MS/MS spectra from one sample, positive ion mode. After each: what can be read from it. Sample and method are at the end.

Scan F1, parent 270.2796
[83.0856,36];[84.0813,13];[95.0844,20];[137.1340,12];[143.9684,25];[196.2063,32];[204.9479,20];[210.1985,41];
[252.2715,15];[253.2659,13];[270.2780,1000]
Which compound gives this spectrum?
Main product ions: 196.2063 C13H26N+, 83.0856 C6H11+. Ion formula C17H36NO+; adduct and structure open. Confidence 0.97. It comes off at 8.2 min.

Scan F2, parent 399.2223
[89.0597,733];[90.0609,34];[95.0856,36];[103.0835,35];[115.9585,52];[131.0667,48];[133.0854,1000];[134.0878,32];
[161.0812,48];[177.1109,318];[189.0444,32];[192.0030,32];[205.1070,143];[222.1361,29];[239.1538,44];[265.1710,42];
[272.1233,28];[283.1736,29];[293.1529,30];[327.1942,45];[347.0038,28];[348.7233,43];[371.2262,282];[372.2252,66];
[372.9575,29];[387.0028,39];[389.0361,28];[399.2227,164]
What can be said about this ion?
Fragment formulas: 371.2262 C16H35O9+, 205.1070 C9H17O5+, 161.0812 C7H13O4+, 89.0597 C4H9O2+. Likely formula C17H34O10 ([M+H]+, ion C17H35O10+). Confidence 0.93. It comes off at 2.9 min.
Candidates for C17H34O10 [M+H]+, with the chance of each: O=COCCOCCOCCOCCOCCOCCOCCOCCO (in silico) 18%; O=C(O)CCOCCOCCOCCOCCOCCOCCOCCO 9%; other 73%

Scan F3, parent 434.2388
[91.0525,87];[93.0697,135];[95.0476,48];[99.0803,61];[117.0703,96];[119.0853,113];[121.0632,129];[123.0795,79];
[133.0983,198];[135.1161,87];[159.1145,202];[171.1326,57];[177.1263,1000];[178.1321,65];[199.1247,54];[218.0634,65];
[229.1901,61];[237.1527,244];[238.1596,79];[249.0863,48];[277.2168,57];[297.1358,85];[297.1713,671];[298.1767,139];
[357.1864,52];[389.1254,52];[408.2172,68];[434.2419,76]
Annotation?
Ion formula C20H36NO9+; adduct and structure open. Confidence 0.99. It comes off at 4.6 min.

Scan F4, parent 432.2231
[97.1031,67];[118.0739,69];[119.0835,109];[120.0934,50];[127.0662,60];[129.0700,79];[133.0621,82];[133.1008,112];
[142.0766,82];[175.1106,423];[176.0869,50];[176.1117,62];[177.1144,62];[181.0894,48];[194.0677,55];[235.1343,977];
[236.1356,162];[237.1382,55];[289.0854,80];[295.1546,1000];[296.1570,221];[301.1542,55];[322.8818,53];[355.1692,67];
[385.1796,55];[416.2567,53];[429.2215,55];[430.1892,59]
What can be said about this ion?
Fragment formulas: 295.1546 C16H23O5+, 175.1106 C12H15O+. Ion formula C20H34NO9+; adduct and structure open. Confidence 1.00. It comes off at 4.4 min.

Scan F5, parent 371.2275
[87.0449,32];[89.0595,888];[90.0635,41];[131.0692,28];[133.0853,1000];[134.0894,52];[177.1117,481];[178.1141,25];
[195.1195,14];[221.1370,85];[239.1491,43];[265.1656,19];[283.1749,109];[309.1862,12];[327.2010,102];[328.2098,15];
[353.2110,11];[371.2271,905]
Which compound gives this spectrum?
Main product ions: 327.2010 C14H31O8+, 283.1749 C12H27O7+, 221.1370 C10H21O5+, 89.0595 C4H9O2+. [M+H]+ of C16H34O9: Octaethylene glycol, OCCOCCOCCOCCOCCOCCOCCOCCO. Confidence 0.90. It comes off at 2.7 min.
Candidates for C16H34O9 [M+H]+, with the chance of each: Octaethylene glycol, OCCOCCOCCOCCOCCOCCOCCOCCO 90%; other 10%

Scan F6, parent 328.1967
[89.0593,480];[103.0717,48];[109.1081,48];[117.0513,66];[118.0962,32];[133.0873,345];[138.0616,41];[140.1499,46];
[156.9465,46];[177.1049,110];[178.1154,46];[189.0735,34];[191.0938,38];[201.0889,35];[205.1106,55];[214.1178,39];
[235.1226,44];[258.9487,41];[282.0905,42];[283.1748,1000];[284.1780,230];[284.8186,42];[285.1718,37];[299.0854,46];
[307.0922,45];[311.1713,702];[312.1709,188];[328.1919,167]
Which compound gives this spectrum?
Ion formula C13H30NO8+; adduct and structure open. Another ion of the same compound would help confirm this. Confidence 0.90. It comes off at 2.7 min.

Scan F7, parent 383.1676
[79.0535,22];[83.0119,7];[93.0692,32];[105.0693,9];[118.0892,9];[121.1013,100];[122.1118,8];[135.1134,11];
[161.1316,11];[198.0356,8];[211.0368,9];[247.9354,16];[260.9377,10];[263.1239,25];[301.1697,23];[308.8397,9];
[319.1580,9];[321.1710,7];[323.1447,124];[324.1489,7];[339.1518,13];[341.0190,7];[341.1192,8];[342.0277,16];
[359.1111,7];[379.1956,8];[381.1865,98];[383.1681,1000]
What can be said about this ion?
Main product ions: 323.1447 C15H24NaO6+, 263.1239 C13H20NaO4+, 161.1316 C12H17+, 121.1013 C9H13+, 93.0692 C7H9+, 79.0535 C6H7+. Likely formula C17H28O8 ([M+Na]+, ion C17H28NaO8+). Likely class: Carboxylic acids and derivatives. Confidence 0.94. It comes off at 4.7 min.
Candidates for C17H28O8 [M+Na]+, with the chance of each: 4,6,8-triacetyloxynonan-2-yl acetate, CC(=O)OC(C)CC(CC(CC(C)OC(C)=O)OC(C)=O)OC(C)=O 30%; [5-acetyloxy-3,3-bis(2-acetyloxyethyl)pentyl] acetate, CC(=O)OCCC(CCOC(C)=O)(CCOC(C)=O)CCOC(C)=O 20%; [(2R,3R,4R,5S)-3,4,5-triacetyloxynonan-2-yl] acetate, CCCCC(OC(C)=O)C(OC(C)=O)C(OC(C)=O)C(C)OC(C)=O 7%; [(2S,3S,4R)-2,3,4-triacetyloxynonyl] acetate, CCCCCC(OC(C)=O)C(OC(C)=O)C(COC(C)=O)OC(C)=O 4%; other 39%

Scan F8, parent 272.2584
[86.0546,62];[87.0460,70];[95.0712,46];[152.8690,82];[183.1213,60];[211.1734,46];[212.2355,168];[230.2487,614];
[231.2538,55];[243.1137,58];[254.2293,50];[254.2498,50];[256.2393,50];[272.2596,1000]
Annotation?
Ion formula C16H34NO2+; adduct and structure open. Confidence 0.97. It comes off at 6.1 min.

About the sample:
Organism: Homo sapiens
Mass spectrometer: maXis
Study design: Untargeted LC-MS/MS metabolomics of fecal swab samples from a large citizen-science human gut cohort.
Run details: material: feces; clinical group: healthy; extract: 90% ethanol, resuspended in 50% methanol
Title: AmericanGut3K dataset
MassIVE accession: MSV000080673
